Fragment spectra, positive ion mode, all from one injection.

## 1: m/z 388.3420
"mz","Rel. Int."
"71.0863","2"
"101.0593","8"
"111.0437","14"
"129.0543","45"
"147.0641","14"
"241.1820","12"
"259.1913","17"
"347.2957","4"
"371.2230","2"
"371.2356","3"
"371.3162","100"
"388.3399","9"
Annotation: Ion formula C22H46NO4+; adduct and structure open. Likely class: Fatty Acyls. It comes off at 241 s.
Annotated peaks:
  101.0593 C5H9O2+
  111.0437 C6H7O2+
  129.0543 C6H9O3+
  147.0641 C6H11O4+
  259.1913 C14H27O4+
  371.3162 C22H43O4+ (NH3 lost)
  388.3399 precursor

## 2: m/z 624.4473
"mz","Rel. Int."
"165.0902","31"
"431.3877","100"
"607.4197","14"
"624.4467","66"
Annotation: C35H62NO8+; most likely C35H58O8 as [M+NH4]+. No structure assigned. Likely class: Prenol lipids. It comes off at 186 s.
Annotated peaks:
  165.0902 C10H13O2+
  431.3877 C29H51O2+
  607.4197 C35H59O8+ (NH3 lost)
  624.4467 precursor
Possible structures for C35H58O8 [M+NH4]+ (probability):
  Cc1c(C)c2c(c(C)c1OC1OC(C(=O)O)C(O)C(O)C1O)CCC(C)(CCCC(C)CCCC(C)CCCC(C)C)O2 (in silico) (0.23)
  something else (0.77)

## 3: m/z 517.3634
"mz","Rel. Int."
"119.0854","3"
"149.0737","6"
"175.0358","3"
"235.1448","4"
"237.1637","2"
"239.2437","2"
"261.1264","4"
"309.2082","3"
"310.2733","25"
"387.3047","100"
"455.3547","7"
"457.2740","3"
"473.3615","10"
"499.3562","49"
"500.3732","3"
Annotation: C27H53N2O5S+; most likely C27H52N2O5S as [M+H]+. No structure assigned. Likely class: Fatty Acyls. It comes off at 188 s.
Annotated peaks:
  149.0737 C5H13N2OS+
  235.1448 C13H19N2O2+
  310.2733 C19H36NO2+
  387.3047 C21H43N2O2S+
  499.3562 C27H51N2O4S+ (H2O lost)
Possible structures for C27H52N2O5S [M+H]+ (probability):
  CCCCCCCCCCCCCCCC(=O)SCCNC(=O)CCNC(=O)C(O)C(C)(C)CO (in silico) (0.17)
  something else (0.83)

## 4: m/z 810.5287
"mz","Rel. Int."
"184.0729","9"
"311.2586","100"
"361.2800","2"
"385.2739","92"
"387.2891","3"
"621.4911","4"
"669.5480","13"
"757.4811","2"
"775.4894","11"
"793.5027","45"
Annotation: C44H77NO10P+; most likely C44H73O10P as [M+NH4]+. No structure assigned. It comes off at 267 s.
Annotated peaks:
  184.0729 C5H15NO4P+
  311.2586 C19H35O3+
  669.5480 C43H73O5+
  775.4894 C44H72O9P+ (H2O + NH3 lost)
  793.5027 C44H74O10P+ (NH3 lost)

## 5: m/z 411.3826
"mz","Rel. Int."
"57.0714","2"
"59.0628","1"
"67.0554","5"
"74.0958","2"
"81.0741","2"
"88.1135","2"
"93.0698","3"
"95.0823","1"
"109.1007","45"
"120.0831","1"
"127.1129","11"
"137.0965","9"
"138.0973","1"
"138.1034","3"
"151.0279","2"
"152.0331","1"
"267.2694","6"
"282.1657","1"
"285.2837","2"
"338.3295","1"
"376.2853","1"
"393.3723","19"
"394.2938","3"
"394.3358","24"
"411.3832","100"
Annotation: Ion formula C26H51O3+; adduct and structure open. Likely class: Fatty Acyls. It comes off at 274 s.
Annotated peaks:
  93.0698 C7H9+
  109.1007 C8H13+
  127.1129 C8H15O+
  137.0965 C9H13O+
  267.2694 C18H35O+
  393.3723 C26H49O2+ (H2O lost)
  411.3832 precursor

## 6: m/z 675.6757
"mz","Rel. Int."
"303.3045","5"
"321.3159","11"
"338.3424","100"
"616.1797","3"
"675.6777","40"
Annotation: Ion formula C44H87N2O2+; adduct and structure open. Likely class: Fatty Acyls. It comes off at 269 s.
Annotated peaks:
  303.3045 C22H39+
  321.3159 C22H41O+
  338.3424 C22H44NO+
  675.6777 precursor

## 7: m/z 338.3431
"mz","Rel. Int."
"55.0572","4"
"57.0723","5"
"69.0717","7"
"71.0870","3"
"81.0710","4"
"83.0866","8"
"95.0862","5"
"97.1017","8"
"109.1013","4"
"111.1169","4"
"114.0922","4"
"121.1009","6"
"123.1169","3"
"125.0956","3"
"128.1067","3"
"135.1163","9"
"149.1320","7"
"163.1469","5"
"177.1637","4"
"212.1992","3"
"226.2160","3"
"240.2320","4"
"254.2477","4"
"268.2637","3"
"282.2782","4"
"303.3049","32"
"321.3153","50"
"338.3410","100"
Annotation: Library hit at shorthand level: FA 22:1 amide | C22H43NO | [M+H]+. It comes off at 271 s.
Annotated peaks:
  81.0710 C6H9+
  83.0866 C6H11+
  95.0862 C7H11+
  97.1017 C7H13+
  109.1013 C8H13+
  111.1169 C8H15+
  114.0922 C6H12NO+
  121.1009 C9H13+
  123.1169 C9H15+
  125.0956 C8H13O+
  128.1067 C7H14NO+
  135.1163 C10H15+
  149.1320 C11H17+
  163.1469 C12H19+
  177.1637 C13H21+
  212.1992 C13H26NO+
  226.2160 C14H28NO+
  240.2320 C15H30NO+ (C7H14 lost)
  254.2477 C16H32NO+ (C6H12 lost)
  303.3049 C22H39+ (H2O + NH3 lost)
  321.3153 C22H41O+ (NH3 lost)
  338.3410 precursor

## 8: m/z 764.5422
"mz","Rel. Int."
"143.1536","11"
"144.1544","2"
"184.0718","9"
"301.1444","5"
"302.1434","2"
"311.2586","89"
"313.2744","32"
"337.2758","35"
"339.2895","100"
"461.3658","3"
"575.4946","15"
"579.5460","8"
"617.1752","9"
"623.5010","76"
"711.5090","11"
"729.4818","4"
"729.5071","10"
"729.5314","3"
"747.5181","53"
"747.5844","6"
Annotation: Ion formula C40H79NO10P+; adduct and structure open. Likely class: Glycerophospholipids. It comes off at 305 s.
Annotated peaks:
  184.0718 C5H15NO4P+
  301.1444 C18H21O4+
  311.2586 C19H35O3+
  313.2744 C19H37O3+
  339.2895 C21H39O3+
  623.5010 C34H72O7P+
  729.5071 C40H74O9P+ (H2O + NH3 lost)
  747.5181 C40H76O10P+ (NH3 lost)

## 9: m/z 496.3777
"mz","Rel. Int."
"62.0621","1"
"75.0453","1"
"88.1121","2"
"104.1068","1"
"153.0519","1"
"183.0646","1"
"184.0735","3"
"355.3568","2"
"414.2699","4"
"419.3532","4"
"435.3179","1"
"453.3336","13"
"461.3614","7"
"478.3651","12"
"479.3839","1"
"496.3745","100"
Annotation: Ion formula C25H55NO6P+; adduct and structure open. Likely class: Glycerophospholipids. It comes off at 234 s.
Annotated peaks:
  88.1121 C5H14N+
  104.1068 C5H14NO+
  184.0735 C5H15NO4P+
  355.3568 C23H47O2+
  453.3336 C23H50O6P+ (C2H5N lost)
  478.3651 C25H53NO5P+ (H2O lost)
  496.3745 precursor

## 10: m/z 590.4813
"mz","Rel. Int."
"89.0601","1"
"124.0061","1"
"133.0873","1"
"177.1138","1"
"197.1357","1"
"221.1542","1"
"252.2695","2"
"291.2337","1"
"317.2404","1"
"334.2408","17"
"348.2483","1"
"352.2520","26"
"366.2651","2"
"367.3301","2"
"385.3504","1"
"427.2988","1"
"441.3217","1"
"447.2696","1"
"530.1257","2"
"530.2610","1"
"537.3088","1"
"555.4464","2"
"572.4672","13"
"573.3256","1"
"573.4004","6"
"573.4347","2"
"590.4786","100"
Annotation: C33H68NO5S+; most likely C33H67NO5S as [M+H]+. No structure assigned. Likely class: Fatty Acyls. It comes off at 299 s.
Annotated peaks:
  124.0061 C2H6NO3S+
  252.2695 C17H34N+
  334.2408 C17H36NO3S+
  352.2520 C17H38NO4S+
  366.2651 C18H40NO4S+
  385.3504 C24H49OS+
  555.4464 C33H63O4S+ (H2O + NH3 lost)
  572.4672 C33H66NO4S+ (H2O lost)
  590.4786 precursor
Possible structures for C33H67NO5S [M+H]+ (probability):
  2-(hexadecanoylamino)-3-hydroxyheptadecane-1-sulfonic acid, CCCCCCCCCCCCCCCC(=O)NC(CS(=O)(=O)O)C(O)CCCCCCCCCCCCCC (0.46)
  CC(C)CCCCCCCCCCCCC(=O)NC(CS(=O)(=O)O)C(O)CCCCCCCCCCCC(C)C (in silico) (0.04)
  something else (0.50)

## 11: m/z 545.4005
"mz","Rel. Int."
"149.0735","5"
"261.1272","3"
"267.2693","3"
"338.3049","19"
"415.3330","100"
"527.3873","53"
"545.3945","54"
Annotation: C29H57N2O5S+; most likely C29H56N2O5S as [M+H]+. No structure assigned. Likely class: Fatty Acyls. It comes off at 244 s.
Annotated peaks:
  149.0735 C5H13N2OS+
  338.3049 C21H40NO2+
  527.3873 C29H55N2O4S+ (H2O lost)
  545.3945 precursor
Possible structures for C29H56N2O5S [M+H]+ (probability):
  CCCCCCCCCCCCCCCCCC(=O)SCCNC(=O)CCNC(=O)C(O)C(C)(C)CO (in silico) (0.17)
  something else (0.83)

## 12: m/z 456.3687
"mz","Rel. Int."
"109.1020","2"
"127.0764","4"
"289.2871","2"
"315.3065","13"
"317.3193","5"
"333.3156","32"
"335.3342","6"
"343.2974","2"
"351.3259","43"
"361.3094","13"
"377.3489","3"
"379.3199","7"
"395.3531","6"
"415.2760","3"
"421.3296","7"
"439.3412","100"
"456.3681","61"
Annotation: C26H50NO5+; most likely C26H46O5 as [M+NH4]+. No structure assigned. Likely class: Fatty Acyls. It comes off at 242 s.
Annotated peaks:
  127.0764 C7H11O2+
  315.3065 C23H39+
  317.3193 C23H41+
  333.3156 C23H41O+
  351.3259 C23H43O2+
  361.3094 C24H41O2+ (C2H9NO3 lost)
  379.3199 C24H43O3+ (C2H7NO2 lost)
  395.3531 C25H47O3+ (CH3NO2 lost)
  421.3296 C26H45O4+ (H2O + NH3 lost)
  439.3412 C26H47O5+ (NH3 lost)
  456.3681 precursor
Possible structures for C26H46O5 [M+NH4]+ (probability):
  CCCCCCCCCCCCCCCCCC=C1CC(CO)(COC(C)=O)OC1=O (0.46)
  something else (0.54)

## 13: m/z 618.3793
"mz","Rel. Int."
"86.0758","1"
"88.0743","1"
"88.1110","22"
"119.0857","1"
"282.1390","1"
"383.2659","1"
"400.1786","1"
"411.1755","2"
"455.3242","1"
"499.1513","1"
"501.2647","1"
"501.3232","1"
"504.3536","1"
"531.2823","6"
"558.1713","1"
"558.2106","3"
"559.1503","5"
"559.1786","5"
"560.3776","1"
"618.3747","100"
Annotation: Unassigned. It comes off at 171 s.

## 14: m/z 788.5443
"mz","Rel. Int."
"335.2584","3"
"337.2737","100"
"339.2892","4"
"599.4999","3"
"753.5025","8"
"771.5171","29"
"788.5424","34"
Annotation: C42H79NO10P+; most likely C42H75O10P as [M+NH4]+. No structure assigned. It comes off at 282 s.
Annotated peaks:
  337.2737 C21H37O3+
  753.5025 C42H74O9P+ (H2O + NH3 lost)
  771.5171 C42H76O10P+ (NH3 lost)
  788.5424 precursor

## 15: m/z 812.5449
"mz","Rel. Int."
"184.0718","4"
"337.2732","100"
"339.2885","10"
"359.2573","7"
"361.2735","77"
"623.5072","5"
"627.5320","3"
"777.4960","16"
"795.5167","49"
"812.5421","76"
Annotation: Tentative composition C44H79NO10P+. It comes off at 283 s.
Annotated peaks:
  337.2732 C21H37O3+
  339.2885 C21H39O3+
  359.2573 C23H35O3+
  361.2735 C23H37O3+
  795.5167 C44H76O10P+ (NH3 lost)
  812.5421 precursor

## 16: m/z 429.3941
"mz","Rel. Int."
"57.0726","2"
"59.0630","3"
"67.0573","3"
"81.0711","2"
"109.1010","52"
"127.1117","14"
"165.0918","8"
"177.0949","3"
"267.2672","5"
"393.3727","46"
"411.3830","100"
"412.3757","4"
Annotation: C26H53O4+; most likely C26H52O4 as [M+H]+. No structure assigned. Likely class: Fatty Acyls. It comes off at 274 s.
Annotated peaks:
  109.1010 C8H13+
  127.1117 C8H15O+
  267.2672 C18H35O+
  393.3727 C26H49O2+ (2 H2O lost)
  411.3830 C26H51O3+ (H2O lost)

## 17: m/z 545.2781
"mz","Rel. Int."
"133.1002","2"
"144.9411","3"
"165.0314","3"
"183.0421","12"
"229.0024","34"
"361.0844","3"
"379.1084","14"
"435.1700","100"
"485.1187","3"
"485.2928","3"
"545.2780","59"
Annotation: Not annotated. It comes off at 183 s.

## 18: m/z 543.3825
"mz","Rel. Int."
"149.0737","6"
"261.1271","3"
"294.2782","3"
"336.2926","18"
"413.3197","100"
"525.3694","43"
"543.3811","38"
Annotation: C29H55N2O5S+; most likely C29H54N2O5S as [M+H]+. No structure assigned. It comes off at 196 s.
Annotated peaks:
  149.0737 C5H13N2OS+
  413.3197 C23H45N2O2S+
  525.3694 C29H53N2O4S+ (H2O lost)
  543.3811 precursor
Possible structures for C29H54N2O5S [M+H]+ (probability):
  CCCCCCCCC=CCCCCCCCC(=O)SCCNC(=O)CCNC(=O)C(O)C(C)(C)CO (in silico) (0.17)
  something else (0.83)

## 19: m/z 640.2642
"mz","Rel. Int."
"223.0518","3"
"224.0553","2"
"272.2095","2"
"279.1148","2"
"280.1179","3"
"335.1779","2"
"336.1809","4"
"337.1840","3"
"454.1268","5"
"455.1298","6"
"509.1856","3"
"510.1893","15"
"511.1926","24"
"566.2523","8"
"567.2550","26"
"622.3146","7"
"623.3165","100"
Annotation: No annotation. It comes off at 284 s.

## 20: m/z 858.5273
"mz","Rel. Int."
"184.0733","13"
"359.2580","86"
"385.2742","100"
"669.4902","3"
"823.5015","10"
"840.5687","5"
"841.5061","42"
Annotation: Tentative composition C48H77NO10P+. It comes off at 250 s.
Annotated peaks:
  184.0733 C5H15NO4P+
  359.2580 C23H35O3+
  385.2742 C25H37O3+
  841.5061 C48H74O10P+ (NH3 lost)

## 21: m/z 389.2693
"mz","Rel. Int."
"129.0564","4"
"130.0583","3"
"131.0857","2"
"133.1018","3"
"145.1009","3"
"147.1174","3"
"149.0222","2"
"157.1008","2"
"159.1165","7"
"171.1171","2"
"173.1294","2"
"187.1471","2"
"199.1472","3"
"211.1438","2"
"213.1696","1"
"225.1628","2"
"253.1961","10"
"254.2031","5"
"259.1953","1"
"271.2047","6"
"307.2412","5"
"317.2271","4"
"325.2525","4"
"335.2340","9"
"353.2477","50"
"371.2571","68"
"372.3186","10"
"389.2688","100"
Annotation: Ion formula C24H37O4+; adduct and structure open. Likely class: Steroids and steroid derivatives. It comes off at 292 s.
Annotated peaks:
  133.1018 C10H13+
  159.1165 C12H15+
  199.1472 C15H19+
  253.1961 C19H25+
  271.2047 C19H27O+
  307.2412 C23H31+ (CH6O4 lost)
  317.2271 C24H29+ (H8O4 lost)
  325.2525 C23H33O+ (CH2O2 + H2O lost)
  353.2477 C24H33O2+ (2 H2O lost)
  371.2571 C24H35O3+ (H2O lost)
  389.2688 precursor

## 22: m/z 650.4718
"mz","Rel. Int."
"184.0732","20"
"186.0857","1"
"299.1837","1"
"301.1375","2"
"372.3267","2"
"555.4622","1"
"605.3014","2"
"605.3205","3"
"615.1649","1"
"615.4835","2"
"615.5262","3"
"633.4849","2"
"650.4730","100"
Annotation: Level 3: PC 26:0 | C34H68NO8P | [M+H]+. It comes off at 277 s.
Annotated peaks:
  184.0732 C5H15NO4P+
  299.1837 C16H27O5+
  650.4730 precursor

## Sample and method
Organism or sample type: Mus musculus
Sample metadata: genotype: wild type; material: liver; medium: high fat diet for 10 weeks; method: QTOF positive mode
Study: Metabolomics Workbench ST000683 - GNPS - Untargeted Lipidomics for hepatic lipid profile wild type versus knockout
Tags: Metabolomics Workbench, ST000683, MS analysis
